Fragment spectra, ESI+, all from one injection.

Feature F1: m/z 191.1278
59.0499 = 169 [C3H7O+]
81.0705 = 174 [C6H9+]
86.0970 = 32
93.0704 = 45 [C7H9+ (C2H10O4 lost)]
95.0860 = 164 [C7H11+ (C2H8O4 lost)]
97.0652 = 819 [C6H9O+ (C3H10O3 lost)]
98.0687 = 44
105.0702 = 38
105.9634 = 32
107.0858 = 32
110.0717 = 34
123.0806 = 200 [C8H11O+ (CH8O3 lost)]
124.0840 = 39
128.0194 = 87
133.0649 = 35
133.1014 = 96
135.0805 = 311
141.0910 = 1000 [C8H13O2+ (CH6O2 lost)]
142.0945 = 100
147.0806 = 36
167.9772 = 37
Ion C9H19O4+, likely [M+H]+ of C9H18O4; structure open. Estimated probability 0.95. Elutes at 134 s.
Structure candidates for C9H18O4 [M+H]+, most likely first: 2-(methoxymethyl)-4,6-dimethyloxane-3,5-diol, COCC1OC(C)C(O)C(C)C1O: 4% | methyl (6S)-6,8-dihydroxyoctanoate, COC(=O)CCCCC(O)CCO: 4% | 2-(methoxymethyl)-5,6-dimethyloxane-3,4-diol, COCC1OC(C)C(C)C(O)C1O: 4% | other: 88%

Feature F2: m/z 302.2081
70.0658 = 613 [C4H8N+]
72.0815 = 609 [C4H10N+]
74.0971 = 30
86.0970 = 326 [C5H12N+]
91.8873 = 31
99.0445 = 38
132.1018 = 83 [C6H14NO2+]
143.1179 = 1000 [C7H15N2O+]
144.1212 = 67
157.1336 = 76 [C8H17N2O+]
171.1128 = 354 [C8H15N2O2+]
172.1160 = 32
183.0805 = 33
185.1285 = 75 [C9H17N2O2+]
188.0706 = 48
205.0970 = 53
231.1705 = 31
271.0959 = 43
Ion C14H28N3O4+, likely [M+H]+ of C14H27N3O4; structure open. Estimated probability 0.97. Elutes at 130 s.
Structure candidates for C14H27N3O4 [M+H]+, most likely first: Ala-Val-Ile, CCC(C)C(NC(=O)C(NC(=O)C(C)N)C(C)C)C(=O)O: 17% | Ala-Val-Leu, CC(C)CC(NC(=O)C(NC(=O)C(C)N)C(C)C)C(=O)O: 12% | other: 71%

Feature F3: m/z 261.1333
57.0343 = 147 [C3H5O+]
79.0548 = 128 [C6H7+]
81.0341 = 84 [C5H5O+]
81.0706 = 274 [C6H9+]
84.0814 = 123
95.0860 = 270 [C7H11+]
98.9846 = 170
99.0445 = 104 [C5H7O2+]
105.0703 = 182 [C8H9+]
109.0287 = 123 [C6H5O2+]
109.0653 = 96 [C7H9O+]
117.0550 = 347 [C5H9O3+]
120.0810 = 86
123.0807 = 1000 [C8H11O+]
127.0757 = 92 [C7H11O2+]
141.0912 = 263 [C8H13O2+]
151.0755 = 485 [C9H11O2+]
153.0913 = 94 [C9H13O2+]
164.9207 = 104
164.9299 = 176
169.0860 = 235 [C9H13O3+ (C3H8O3 lost)]
187.0967 = 179 [C9H15O4+ (C3H6O2 lost)]
198.1490 = 100
216.1597 = 118
227.0915 = 142 [C11H15O5+ (CH6O lost)]
227.1275 = 109
243.1228 = 373 [C12H19O5+ (H2O lost)]
261.1330 = 86 [C12H21O6+ precursor]
Ion C12H21O6+; neutral C12H20O6, RDBE 3; structure open. Elutes at 137 s.

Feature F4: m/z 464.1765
67.0479 = 37
69.0344 = 65 [C4H5O+]
70.0659 = 119
72.0816 = 68
85.0290 = 586 [C4H5O2+]
86.0971 = 100
90.1201 = 39
97.0264 = 48
97.0288 = 252 [C5H5O2+]
98.9648 = 42
99.0446 = 142 [C5H7O2+]
103.0394 = 844 [C4H7O3+]
109.0288 = 257 [C6H5O2+]
127.0391 = 1000 [C6H7O3+]
128.0426 = 42
145.0496 = 545 [C6H9O4+]
146.0536 = 56
163.0602 = 152 [C6H11O5+]
169.0497 = 68 [C8H9O4+]
207.0653 = 92 [C11H11O4+]
208.7653 = 44
231.0653 = 149 [C13H11O4+]
247.0815 = 58 [C10H15O7+]
249.0757 = 159 [C13H13O5+]
271.0813 = 49 [C12H15O7+]
294.7780 = 46
344.4084 = 52
349.7562 = 63
Ion formula C19H30NO12+; adduct and structure open. Estimated probability 1.00. Elutes at 130 s.

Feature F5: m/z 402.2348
72.0815 = 777 [C4H10N+]
72.8746 = 37
86.0970 = 183 [C5H12N+]
89.0690 = 45
91.8882 = 38
110.0719 = 51 [C5H8N3+]
127.0504 = 174 [C5H7N2O2+]
132.1019 = 78 [C6H14NO2+]
141.1023 = 60 [C7H13N2O+]
153.1760 = 42
155.0451 = 266 [C6H7N2O3+]
169.0972 = 53 [C8H13N2O2+]
172.0717 = 1000 [C6H10N3O3+]
173.0752 = 72
207.0653 = 105 [C11H11O4+]
226.1186 = 191 [C10H16N3O3+]
231.1704 = 225 [C11H23N2O3+]
271.1400 = 188 [C11H19N4O4+]
273.2133 = 46
321.3758 = 48
Ion C17H32N5O6+, likely [M+H]+ of C17H31N5O6; structure open. Estimated probability 0.98. Elutes at 132 s.
Structure candidates for C17H31N5O6 [M+H]+, most likely first: CC(C)CC(NC(=O)C(NC(=O)C(CC(N)=O)NC(=O)CN)C(C)C)C(=O)O (in silico): 9% | CCC(C)C(NC(=O)C(NC(=O)C(CC(N)=O)NC(=O)CN)C(C)C)C(=O)O (in silico): 3% | other: 88%

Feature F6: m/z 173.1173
67.0549 = 125 [C5H7+]
74.0607 = 33
81.0705 = 210 [C6H9+ (C3H8O3 lost)]
95.0860 = 238 [C7H11+ (C2H6O3 lost)]
97.0653 = 1000 [C6H9O+ (C3H8O2 lost)]
98.0686 = 70
109.1015 = 205 [C8H13+ (CH2O2 + H2O lost)]
110.1048 = 36
123.0807 = 183 [C8H11O+ (CH6O2 lost)]
141.0910 = 749 [C8H13O2+ (CH4O lost)]
142.0944 = 90
155.1067 = 34
173.1173 = 62 [C9H17O3+ precursor]
Ion formula C9H17O3+; adduct and structure open. Estimated probability 1.00. Elutes at 132 s.

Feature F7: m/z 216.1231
86.0606 = 135
87.0447 = 76 [C4H7O2+]
93.0704 = 46 [C7H9+]
95.0496 = 147 [C6H7O+]
97.0654 = 40
99.0445 = 82 [C5H7O2+]
111.0808 = 50 [C7H11O+]
130.1228 = 40
135.0806 = 90 [C9H11O+ (CH7NO3 lost)]
139.0755 = 95 [C8H11O2+ (C2H7NO2 lost)]
153.0909 = 65 [C9H13O2+ (CH5NO2 lost)]
155.1066 = 41 [C9H15O2+ (CH3NO2 lost)]
163.0754 = 150 [C10H11O2+ (2 H2O + NH3 lost)]
172.1332 = 40
173.1172 = 33
181.0860 = 1000 [C10H13O3+ (H2O + NH3 lost)]
182.0893 = 134
183.1016 = 65
198.1489 = 295
199.0965 = 204 [C10H15O4+ (NH3 lost)]
199.1521 = 40
200.0995 = 40
Ion formula C10H18NO4+; adduct and structure open. Estimated probability 1.00. Elutes at 132 s.

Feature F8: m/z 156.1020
67.0550 = 290 [C5H7+ (C3H7NO2 lost)]
69.0706 = 33
78.9977 = 63
93.0704 = 110 [C7H9+ (CH5NO2 lost)]
95.0860 = 348 [C7H11+ (CH3NO2 lost)]
97.0081 = 143
97.0653 = 39
106.9923 = 317
111.0808 = 133 [C7H11O+ (CH3NO lost)]
125.0027 = 344
126.9556 = 33
139.0754 = 1000 [C8H11O2+ (NH3 lost)]
140.0787 = 113
156.1020 = 164 [C8H14NO2+ precursor]
Ion formula C8H14NO2+; adduct and structure open. Estimated probability 0.98. Elutes at 133 s.

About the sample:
Source: Homo sapiens
Instrument: Q Exactive
Study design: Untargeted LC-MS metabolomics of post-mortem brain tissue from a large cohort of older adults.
Material: brain tissue
Dataset: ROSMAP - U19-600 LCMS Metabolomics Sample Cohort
Tags: brain
Repository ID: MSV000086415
